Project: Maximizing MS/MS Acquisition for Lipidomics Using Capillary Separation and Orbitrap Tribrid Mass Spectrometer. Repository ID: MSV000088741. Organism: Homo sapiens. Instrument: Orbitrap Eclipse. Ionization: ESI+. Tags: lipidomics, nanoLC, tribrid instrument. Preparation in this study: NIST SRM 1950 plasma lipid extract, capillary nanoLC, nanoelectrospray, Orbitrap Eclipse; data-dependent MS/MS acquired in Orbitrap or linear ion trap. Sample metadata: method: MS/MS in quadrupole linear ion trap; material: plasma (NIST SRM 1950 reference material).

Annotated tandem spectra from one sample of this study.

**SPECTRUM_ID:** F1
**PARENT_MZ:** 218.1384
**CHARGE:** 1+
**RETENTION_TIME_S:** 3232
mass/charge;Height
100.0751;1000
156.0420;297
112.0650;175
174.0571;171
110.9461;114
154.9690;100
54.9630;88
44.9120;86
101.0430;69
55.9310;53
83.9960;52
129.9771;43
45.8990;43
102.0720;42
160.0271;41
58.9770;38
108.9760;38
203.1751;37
Ion formula C10H20NO4+; adduct and structure open. Confidence 0.91.
Peak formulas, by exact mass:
  100.0751 C5H10NO+

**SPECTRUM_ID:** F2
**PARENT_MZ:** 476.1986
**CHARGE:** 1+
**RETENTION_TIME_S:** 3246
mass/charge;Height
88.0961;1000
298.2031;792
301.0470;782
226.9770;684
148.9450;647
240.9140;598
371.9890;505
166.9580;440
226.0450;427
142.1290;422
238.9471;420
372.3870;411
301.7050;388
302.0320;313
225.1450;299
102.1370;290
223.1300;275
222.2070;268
Unassigned.

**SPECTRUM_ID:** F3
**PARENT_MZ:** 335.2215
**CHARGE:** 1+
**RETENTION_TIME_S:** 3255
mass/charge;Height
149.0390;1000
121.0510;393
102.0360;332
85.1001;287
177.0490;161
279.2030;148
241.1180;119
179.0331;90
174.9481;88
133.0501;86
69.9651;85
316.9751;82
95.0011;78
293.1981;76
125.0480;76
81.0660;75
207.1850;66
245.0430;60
Ion formula C20H31O4+; adduct and structure open. Confidence 0.92.
Peak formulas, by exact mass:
  179.0331 C9H7O4+
  133.0501 C5H9O4+
  85.1001 C6H13+

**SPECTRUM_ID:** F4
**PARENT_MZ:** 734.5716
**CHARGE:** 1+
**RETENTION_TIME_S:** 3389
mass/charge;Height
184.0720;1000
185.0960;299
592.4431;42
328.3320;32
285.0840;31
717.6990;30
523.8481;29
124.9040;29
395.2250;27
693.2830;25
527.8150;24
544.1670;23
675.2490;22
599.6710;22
phosphatidylcholine; PC 32:0; C40H80NO8P; [M+H]+.
Peak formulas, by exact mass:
  185.0960 C13H13O+
  184.0720 C5H15NO4P+
